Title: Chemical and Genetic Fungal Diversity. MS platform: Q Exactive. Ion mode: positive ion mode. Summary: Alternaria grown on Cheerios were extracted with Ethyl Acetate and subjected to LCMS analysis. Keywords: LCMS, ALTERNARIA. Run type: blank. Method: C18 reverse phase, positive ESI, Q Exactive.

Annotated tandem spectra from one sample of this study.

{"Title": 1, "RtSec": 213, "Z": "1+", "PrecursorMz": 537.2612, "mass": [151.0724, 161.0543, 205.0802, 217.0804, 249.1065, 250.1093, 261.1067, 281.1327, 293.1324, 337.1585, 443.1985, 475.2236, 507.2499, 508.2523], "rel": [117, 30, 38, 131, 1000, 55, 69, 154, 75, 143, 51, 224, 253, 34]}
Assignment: Not annotated.

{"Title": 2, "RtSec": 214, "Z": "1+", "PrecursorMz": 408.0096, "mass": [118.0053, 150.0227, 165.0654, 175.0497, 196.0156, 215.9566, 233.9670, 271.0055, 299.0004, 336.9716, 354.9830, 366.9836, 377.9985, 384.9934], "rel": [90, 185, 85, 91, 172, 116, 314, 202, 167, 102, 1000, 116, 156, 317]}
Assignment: Unassigned.

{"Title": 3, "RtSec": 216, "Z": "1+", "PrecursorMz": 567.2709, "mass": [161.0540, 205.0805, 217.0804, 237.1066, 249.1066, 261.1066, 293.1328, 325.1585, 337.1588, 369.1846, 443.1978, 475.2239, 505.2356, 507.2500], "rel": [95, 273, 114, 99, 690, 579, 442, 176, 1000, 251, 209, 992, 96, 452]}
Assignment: No annotation.

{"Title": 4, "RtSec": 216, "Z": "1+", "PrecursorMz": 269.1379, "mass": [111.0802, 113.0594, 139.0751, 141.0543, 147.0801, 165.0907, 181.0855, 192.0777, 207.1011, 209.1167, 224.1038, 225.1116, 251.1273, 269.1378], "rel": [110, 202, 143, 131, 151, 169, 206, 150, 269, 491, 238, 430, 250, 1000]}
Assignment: Composition C14H21O5+; not identified further. Estimated probability 1.00.
Fragment ions: 269.1378 precursor; 251.1273 C14H19O4+ (H2O lost); 225.1116 C12H17O4+ (C2H4O lost); 224.1038 C12H16O4+•; 209.1167 C12H17O3+ (C2H4O2 lost); 207.1011 C12H15O3+ (C2H6O2 lost); 192.0777 C11H12O3+•; 181.0855 C10H13O3+ (C4H8O2 lost); 165.0907 C10H13O2+; 147.0801 C10H11O+; 141.0543 C7H9O3+; 139.0751 C8H11O2+; 113.0594 C6H9O2+; 111.0802 C7H11O+

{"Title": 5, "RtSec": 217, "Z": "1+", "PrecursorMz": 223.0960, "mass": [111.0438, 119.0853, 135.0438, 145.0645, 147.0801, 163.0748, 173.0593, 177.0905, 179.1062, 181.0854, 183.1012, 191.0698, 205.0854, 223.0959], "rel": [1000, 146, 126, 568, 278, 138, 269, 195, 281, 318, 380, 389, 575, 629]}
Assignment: Composition C12H15O4+; not identified further. Estimated probability 1.00.
Fragment ions: 223.0959 precursor; 205.0854 C12H13O3+ (H2O lost); 191.0698 C11H11O3+ (CH4O lost); 181.0854 C10H13O3+ (C2H2O lost); 179.1062 C11H15O2+ (CO2 lost); 177.0905 C11H13O2+ (CH2O2 lost); 173.0593 C11H9O2+ (CH6O2 lost); 163.0748 C10H11O2+ (C2H4O2 lost); 147.0801 C10H11O+ (C2H4O3 lost); 145.0645 C10H9O+ (C2H6O3 lost); 135.0438 C8H7O2+ (C4H8O2 lost); 119.0853 C9H11+; 111.0438 C6H7O2+

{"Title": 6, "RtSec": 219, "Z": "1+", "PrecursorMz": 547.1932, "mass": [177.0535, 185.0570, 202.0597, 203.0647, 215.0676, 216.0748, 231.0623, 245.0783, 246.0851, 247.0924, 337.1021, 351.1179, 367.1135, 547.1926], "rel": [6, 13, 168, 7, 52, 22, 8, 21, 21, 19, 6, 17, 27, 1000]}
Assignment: Unassigned.

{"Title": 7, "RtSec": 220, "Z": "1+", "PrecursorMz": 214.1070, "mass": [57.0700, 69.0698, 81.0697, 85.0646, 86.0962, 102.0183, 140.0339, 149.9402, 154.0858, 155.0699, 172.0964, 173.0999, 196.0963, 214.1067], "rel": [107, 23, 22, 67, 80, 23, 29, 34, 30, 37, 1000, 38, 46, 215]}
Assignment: Composition C10H16NO4+; not identified further. Estimated probability 1.00.
Fragment ions: 214.1067 precursor; 196.0963 C10H14NO3+ (H2O lost); 172.0964 C8H14NO3+ (C2H2O lost); 86.0962 C5H12N+; 85.0646 C5H9O+; 57.0700 C4H9+

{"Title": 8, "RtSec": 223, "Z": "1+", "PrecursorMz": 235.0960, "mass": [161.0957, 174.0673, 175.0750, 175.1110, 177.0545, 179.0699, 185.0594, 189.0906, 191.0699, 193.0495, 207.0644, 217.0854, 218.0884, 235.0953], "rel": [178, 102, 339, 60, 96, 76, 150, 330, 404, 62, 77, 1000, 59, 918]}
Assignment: C13H15O4+; most likely C13H14O4 as [M+H]+. No structure assigned. Estimated probability 0.84.
Fragment ions: 235.0953 precursor; 217.0854 C13H13O3+ (H2O lost); 207.0644 C11H11O4+ (C2H4 lost); 193.0495 C10H9O4+ (C3H6 lost); 191.0699 C11H11O3+ (C2H4O lost); 189.0906 C12H13O2+ (CH2O2 lost); 185.0594 C12H9O2+ (CH6O2 lost); 179.0699 C10H11O3+ (C3H4O lost); 177.0545 C10H9O3+ (C3H6O lost); 175.0750 C11H11O2+ (C2H4O2 lost); 174.0673 C11H10O2+•; 161.0957 C11H13O+ (C2H2O3 lost)

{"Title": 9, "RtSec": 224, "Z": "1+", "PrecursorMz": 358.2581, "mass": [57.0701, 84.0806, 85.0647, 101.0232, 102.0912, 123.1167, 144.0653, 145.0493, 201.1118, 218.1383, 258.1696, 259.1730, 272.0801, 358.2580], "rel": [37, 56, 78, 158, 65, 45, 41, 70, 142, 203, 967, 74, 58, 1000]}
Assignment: C19H36NO5+; most likely C19H35NO5 as [M+H]+. No structure assigned. Estimated probability 0.99.
Fragment ions: 358.2580 precursor; 258.1696 C13H24NO4+; 218.1383 C10H20NO4+; 201.1118 C10H17O4+; 145.0493 C6H9O4+; 144.0653 C6H10NO3+; 123.1167 C9H15+; 102.0912 C5H12NO+; 101.0232 C4H5O3+; 85.0647 C5H9O+; 84.0806 C5H10N+
Chance of each structure for C19H35NO5 [M+H]+: CCCCOC(=O)CCC(=O)OCCN1C(C)(C)CC(O)CC1(C)C (in silico), p=20%; CC(C)COC(=O)CCC(=O)OCCN1C(C)(C)CC(O)CC1(C)C (in silico), p=3%; none of these, p=77%

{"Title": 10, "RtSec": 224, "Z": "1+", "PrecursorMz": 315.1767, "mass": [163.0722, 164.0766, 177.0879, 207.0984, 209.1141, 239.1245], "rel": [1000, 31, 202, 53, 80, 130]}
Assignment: Composition C12H23N6O4+; not identified further. This ion alone may not settle the call. Estimated probability 0.94.
Fragment ions: 239.1245 C9H15N6O2+ (C3H8O2 lost); 209.1141 C8H13N6O+; 163.0722 C6H7N6+

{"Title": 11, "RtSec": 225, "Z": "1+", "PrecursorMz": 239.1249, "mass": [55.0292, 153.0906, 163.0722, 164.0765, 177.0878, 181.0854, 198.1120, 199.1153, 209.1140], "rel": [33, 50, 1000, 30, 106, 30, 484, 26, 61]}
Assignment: No confident match or formula.

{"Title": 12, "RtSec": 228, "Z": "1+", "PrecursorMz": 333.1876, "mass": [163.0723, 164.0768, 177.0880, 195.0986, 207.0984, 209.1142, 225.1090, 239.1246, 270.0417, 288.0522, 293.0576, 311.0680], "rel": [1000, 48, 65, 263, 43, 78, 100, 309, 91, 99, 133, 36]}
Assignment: C12H25N6O5+; most likely C12H24N6O5 as [M+H]+. No structure assigned. Estimated probability 0.95.
Fragment ions: 239.1246 C9H15N6O2+ (C3H10O3 lost); 177.0880 C7H9N6+; 163.0723 C6H7N6+
Chance of each structure for C12H24N6O5 [M+H]+: COCN(COC)c1nc(NCO)nc(N(COC)COC)n1, p=47%; COCNc1nc(N(CO)COC)nc(N(COC)COC)n1, p=30%; none of these, p=23%

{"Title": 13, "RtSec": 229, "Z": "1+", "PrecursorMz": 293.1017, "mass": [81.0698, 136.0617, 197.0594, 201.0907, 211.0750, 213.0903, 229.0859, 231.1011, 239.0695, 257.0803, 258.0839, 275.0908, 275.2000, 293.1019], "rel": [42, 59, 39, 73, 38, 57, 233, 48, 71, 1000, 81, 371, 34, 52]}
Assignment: Formula C15H16O6, ion [M+H]+. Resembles Altenuene (COc1cc(O)c2c(c1)C1=CC(O)C(O)CC1(C)OC2=O) but not peak for peak; possibly an isomer.
Fragment ions: 293.1019 precursor; 275.0908 C15H15O5+ (H2O lost); 257.0803 C15H13O4+ (2 H2O lost); 239.0695 C15H11O3+ (3 H2O lost); 231.1011 C14H15O3+ (CH2O3 lost); 229.0859 C14H13O3+ (CH2O2 + H2O lost); 213.0903 C14H13O2+ (CH4O4 lost); 211.0750 C14H11O2+ (CH6O4 lost); 201.0907 C13H13O2+ (C2H4O4 lost); 197.0594 C13H9O2+ (C2H8O4 lost)

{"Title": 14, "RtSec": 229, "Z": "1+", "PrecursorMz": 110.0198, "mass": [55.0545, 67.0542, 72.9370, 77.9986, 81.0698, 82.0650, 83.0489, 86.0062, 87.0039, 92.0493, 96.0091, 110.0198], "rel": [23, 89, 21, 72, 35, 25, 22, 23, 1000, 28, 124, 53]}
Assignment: Unknown.

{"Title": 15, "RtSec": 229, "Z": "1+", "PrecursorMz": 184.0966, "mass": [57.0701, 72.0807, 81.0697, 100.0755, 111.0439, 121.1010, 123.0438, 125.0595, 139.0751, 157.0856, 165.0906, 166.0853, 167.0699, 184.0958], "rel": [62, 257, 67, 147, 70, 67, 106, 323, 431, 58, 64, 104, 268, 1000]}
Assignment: Composition C9H14NO3+; not identified further. Estimated probability 1.00.
Fragment ions: 184.0958 precursor; 167.0699 C9H11O3+ (NH3 lost); 166.0853 C9H12NO2+ (H2O lost); 157.0856 C8H13O3+ (HCN lost); 139.0751 C8H11O2+ (CH3NO lost); 125.0595 C7H9O2+ (C2H5NO lost); 123.0438 C7H7O2+ (C2H7NO lost); 111.0439 C6H7O2+ (C3H7NO lost); 100.0755 C5H10NO+ (C4H4O2 lost); 81.0697 C6H9+; 72.0807 C4H10N+; 57.0701 C4H9+

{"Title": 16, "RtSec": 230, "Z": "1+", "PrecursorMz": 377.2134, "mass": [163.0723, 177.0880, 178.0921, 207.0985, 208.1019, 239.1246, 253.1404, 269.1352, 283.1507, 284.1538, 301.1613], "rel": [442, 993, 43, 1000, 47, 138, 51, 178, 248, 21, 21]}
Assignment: Level 2: C14H28N6O6 | [M+H]+ | COCN(CO)c1nc(N(COC)COC)nc(N(COC)COC)n1 Stereochemistry is not determined.
Fragment ions: 301.1613 C11H21N6O4+ (C3H8O2 lost); 283.1507 C11H19N6O3+ (C3H10O3 lost); 207.0985 C8H11N6O+; 177.0880 C7H9N6+; 163.0723 C6H7N6+

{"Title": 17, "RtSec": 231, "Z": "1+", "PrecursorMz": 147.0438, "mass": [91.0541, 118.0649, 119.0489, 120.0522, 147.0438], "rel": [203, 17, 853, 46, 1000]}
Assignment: Composition C9H7O2+; not identified further. Estimated probability 1.00.
Fragment ions: 147.0438 precursor; 119.0489 C8H7O+ (CO lost); 91.0541 C7H7+ (C2O2 lost)

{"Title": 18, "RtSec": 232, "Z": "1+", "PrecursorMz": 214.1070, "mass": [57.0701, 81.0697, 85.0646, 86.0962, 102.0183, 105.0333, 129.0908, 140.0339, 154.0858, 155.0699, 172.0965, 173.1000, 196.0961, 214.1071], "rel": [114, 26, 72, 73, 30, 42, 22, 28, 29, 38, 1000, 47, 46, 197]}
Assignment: Composition C10H16NO4+; not identified further. Estimated probability 1.00.
Fragment ions: 214.1071 precursor; 196.0961 C10H14NO3+ (H2O lost); 172.0965 C8H14NO3+ (C2H2O lost); 105.0333 C7H5O+; 86.0962 C5H12N+; 85.0646 C5H9O+; 57.0701 C4H9+

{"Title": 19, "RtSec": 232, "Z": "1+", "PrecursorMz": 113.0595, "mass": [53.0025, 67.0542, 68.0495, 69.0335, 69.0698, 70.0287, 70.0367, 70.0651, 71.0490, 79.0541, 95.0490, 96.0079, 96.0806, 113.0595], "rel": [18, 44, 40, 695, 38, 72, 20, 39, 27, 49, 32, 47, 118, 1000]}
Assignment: Composition C6H9O2+; not identified further. Possibly formed in the source. Estimated probability 1.00.
Fragment ions: 113.0595 precursor; 95.0490 C6H7O+ (H2O lost); 69.0698 C5H9+ (CO2 lost); 69.0335 C4H5O+ (C2H4O lost); 67.0542 C5H7+ (CH2O2 lost)

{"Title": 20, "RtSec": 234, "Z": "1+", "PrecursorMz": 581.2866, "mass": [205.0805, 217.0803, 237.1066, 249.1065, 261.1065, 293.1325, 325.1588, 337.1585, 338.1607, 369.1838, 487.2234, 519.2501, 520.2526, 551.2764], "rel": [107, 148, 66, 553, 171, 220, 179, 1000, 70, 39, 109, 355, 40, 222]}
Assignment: Unknown.

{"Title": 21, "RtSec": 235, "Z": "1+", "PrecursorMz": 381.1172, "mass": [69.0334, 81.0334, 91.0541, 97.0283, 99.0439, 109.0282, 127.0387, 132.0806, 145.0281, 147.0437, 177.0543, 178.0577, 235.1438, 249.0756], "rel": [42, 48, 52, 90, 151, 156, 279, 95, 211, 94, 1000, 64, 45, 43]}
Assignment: Composition C18H21O9+; not identified further. Estimated probability 0.99.
Fragment ions: 249.0756 C13H13O5+; 177.0543 C10H9O3+; 147.0437 C9H7O2+; 145.0281 C9H5O2+; 127.0387 C6H7O3+; 109.0282 C6H5O2+; 99.0439 C5H7O2+; 97.0283 C5H5O2+; 91.0541 C7H7+; 81.0334 C5H5O+; 69.0334 C4H5O+
Chance of each structure for C18H22O10 [M+H-H2O]+: COc1cc(C=CC(=O)OCC2OC(O)C(O)C(OC(C)=O)C2O)ccc1O (in silico), p=9%; COc1cc(C=CC(=O)OC2C(O)OC(CO)C(O)C2OC(C)=O)ccc1O, p=5%; COc1cc(C=CC(=O)OCC2OC(O)C(O)C(O)C2OC(C)=O)ccc1O (in silico), p=3%; none of these, p=83%

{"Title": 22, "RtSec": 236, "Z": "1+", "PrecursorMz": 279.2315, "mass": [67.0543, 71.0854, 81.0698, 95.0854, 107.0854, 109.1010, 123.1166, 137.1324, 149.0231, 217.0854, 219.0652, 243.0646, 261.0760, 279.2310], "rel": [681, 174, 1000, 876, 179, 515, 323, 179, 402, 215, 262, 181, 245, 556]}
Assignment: Composition C18H31O2+; not identified further. Possibly formed in the source. Estimated probability 1.00.
Fragment ions: 279.2310 precursor; 137.1324 C10H17+; 123.1166 C9H15+; 109.1010 C8H13+; 107.0854 C8H11+; 95.0854 C7H11+; 81.0698 C6H9+; 71.0854 C5H11+; 67.0543 C5H7+

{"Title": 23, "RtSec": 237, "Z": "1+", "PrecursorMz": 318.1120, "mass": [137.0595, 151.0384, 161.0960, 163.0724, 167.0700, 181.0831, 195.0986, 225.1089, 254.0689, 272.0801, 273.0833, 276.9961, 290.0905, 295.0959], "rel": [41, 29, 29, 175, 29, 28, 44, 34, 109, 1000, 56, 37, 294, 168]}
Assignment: Unknown.

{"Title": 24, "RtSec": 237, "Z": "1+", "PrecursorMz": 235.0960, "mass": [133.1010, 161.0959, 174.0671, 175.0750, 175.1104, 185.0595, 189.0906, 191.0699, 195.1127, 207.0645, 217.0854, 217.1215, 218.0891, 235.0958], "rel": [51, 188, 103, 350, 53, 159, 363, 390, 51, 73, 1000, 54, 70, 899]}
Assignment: C13H15O4+; most likely C13H14O4 as [M+H]+. No structure assigned. Estimated probability 0.83.
Fragment ions: 235.0958 precursor; 217.0854 C13H13O3+ (H2O lost); 207.0645 C11H11O4+ (C2H4 lost); 191.0699 C11H11O3+ (C2H4O lost); 189.0906 C12H13O2+ (CH2O2 lost); 185.0595 C12H9O2+ (CH6O2 lost); 175.0750 C11H11O2+ (C2H4O2 lost); 174.0671 C11H10O2+•; 161.0959 C11H13O+ (C2H2O3 lost); 133.1010 C10H13+

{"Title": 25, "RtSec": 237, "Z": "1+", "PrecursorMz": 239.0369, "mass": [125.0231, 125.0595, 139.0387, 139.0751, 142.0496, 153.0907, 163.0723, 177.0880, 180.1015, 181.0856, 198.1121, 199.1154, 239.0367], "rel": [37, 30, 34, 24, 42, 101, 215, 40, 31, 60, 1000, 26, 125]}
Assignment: No confident match or formula.

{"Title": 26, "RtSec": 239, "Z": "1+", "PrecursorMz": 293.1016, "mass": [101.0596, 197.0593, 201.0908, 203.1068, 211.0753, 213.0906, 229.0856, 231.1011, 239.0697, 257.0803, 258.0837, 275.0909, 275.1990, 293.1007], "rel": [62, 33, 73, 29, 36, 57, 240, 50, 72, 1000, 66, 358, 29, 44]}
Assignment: Tentative: Altenuene (C15H16O6, [M+H]+), COc1cc(O)c2c(c1)C1=CC(O)C(O)CC1(C)OC2=O, or a close isomer.
Fragment ions: 293.1007 precursor; 275.0909 C15H15O5+ (H2O lost); 257.0803 C15H13O4+ (2 H2O lost); 239.0697 C15H11O3+ (3 H2O lost); 231.1011 C14H15O3+ (CH2O3 lost); 229.0856 C14H13O3+ (CH2O2 + H2O lost); 213.0906 C14H13O2+ (CH4O4 lost); 211.0753 C14H11O2+ (CH6O4 lost); 203.1068 C13H15O2+ (C2H2O4 lost); 201.0908 C13H13O2+ (C2H4O4 lost); 197.0593 C13H9O2+ (C2H8O4 lost)

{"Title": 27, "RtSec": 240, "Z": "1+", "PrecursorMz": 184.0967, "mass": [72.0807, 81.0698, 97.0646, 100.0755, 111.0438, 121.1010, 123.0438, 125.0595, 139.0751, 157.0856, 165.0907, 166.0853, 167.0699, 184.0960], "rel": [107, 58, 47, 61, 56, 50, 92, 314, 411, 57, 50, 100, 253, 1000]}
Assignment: Composition C9H14NO3+; not identified further. Estimated probability 1.00.
Fragment ions: 184.0960 precursor; 167.0699 C9H11O3+ (NH3 lost); 166.0853 C9H12NO2+ (H2O lost); 157.0856 C8H13O3+ (HCN lost); 139.0751 C8H11O2+ (CH3NO lost); 125.0595 C7H9O2+ (C2H5NO lost); 123.0438 C7H7O2+ (C2H7NO lost); 111.0438 C6H7O2+ (C3H7NO lost); 100.0755 C5H10NO+ (C4H4O2 lost); 97.0646 C6H9O+ (C3H5NO2 lost); 81.0698 C6H9+; 72.0807 C4H10N+

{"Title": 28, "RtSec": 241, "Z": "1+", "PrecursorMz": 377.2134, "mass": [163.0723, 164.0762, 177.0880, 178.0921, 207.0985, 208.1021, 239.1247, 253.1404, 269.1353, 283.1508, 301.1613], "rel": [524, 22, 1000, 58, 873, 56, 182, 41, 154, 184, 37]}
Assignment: C14H28N6O6, [M+H]+, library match (level 2). SMILES COCN(CO)c1nc(N(COC)COC)nc(N(COC)COC)n1 Regioisomers cannot be ruled out by MS2.
Fragment ions: 301.1613 C11H21N6O4+ (C3H8O2 lost); 283.1508 C11H19N6O3+ (C3H10O3 lost); 207.0985 C8H11N6O+; 177.0880 C7H9N6+; 163.0723 C6H7N6+

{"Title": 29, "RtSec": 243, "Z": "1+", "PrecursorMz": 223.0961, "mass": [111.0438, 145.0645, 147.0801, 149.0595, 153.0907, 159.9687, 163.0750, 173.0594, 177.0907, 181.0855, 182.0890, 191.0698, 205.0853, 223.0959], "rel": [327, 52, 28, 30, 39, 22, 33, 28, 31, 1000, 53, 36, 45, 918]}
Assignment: Composition C12H15O4+; not identified further. Estimated probability 1.00.
Fragment ions: 223.0959 precursor; 205.0853 C12H13O3+ (H2O lost); 181.0855 C10H13O3+ (C2H2O lost); 145.0645 C10H9O+ (C2H6O3 lost); 111.0438 C6H7O2+

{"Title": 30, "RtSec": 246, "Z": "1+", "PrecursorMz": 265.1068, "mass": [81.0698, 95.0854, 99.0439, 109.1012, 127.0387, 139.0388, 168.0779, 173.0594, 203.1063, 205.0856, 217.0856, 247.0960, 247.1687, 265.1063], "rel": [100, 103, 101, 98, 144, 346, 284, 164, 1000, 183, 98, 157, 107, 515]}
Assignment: Composition C14H17O5+; not identified further. Estimated probability 0.98.
Fragment ions: 265.1063 precursor; 247.0960 C14H15O4+ (H2O lost); 217.0856 C13H13O3+ (CH4O2 lost); 205.0856 C12H13O3+ (C2H4O2 lost); 203.1063 C13H15O2+ (CH2O3 lost); 173.0594 C11H9O2+ (C3H8O3 lost); 168.0779 C9H12O3+•; 139.0388 C7H7O3+; 127.0387 C6H7O3+; 109.1012 C8H13+; 99.0439 C5H7O2+; 95.0854 C7H11+; 81.0698 C6H9+

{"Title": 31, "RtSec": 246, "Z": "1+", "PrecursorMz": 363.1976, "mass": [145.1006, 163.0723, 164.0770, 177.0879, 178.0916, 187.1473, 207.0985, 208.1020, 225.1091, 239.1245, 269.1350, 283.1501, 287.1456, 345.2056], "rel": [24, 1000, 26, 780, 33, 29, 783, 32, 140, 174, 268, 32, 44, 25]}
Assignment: C13H27N6O6+; most likely C13H26N6O6 as [M+H]+. No structure assigned. Estimated probability 0.94.
Fragment ions: 287.1456 C10H19N6O4+ (C3H8O2 lost); 269.1350 C10H17N6O3+ (C3H10O3 lost); 177.0879 C7H9N6+; 163.0723 C6H7N6+
Chance of each structure for C13H26N6O6 [M+H]+: COCN(CO)c1nc(N(CO)COC)nc(N(COC)COC)n1, p=46%; COCN(COC)c1nc(N(CO)CO)nc(N(COC)COC)n1, p=23%; none of these, p=31%

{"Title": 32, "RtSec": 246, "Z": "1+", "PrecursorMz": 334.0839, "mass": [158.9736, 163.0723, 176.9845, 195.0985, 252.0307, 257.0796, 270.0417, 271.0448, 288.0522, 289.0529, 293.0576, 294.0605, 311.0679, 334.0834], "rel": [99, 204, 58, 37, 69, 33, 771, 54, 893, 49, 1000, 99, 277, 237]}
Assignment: Not annotated.

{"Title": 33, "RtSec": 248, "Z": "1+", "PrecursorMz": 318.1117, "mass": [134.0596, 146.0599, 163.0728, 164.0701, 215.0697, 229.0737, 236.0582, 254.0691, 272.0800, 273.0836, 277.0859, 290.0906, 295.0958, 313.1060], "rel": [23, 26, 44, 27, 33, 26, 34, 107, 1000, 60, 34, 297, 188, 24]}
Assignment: No confident match or formula.
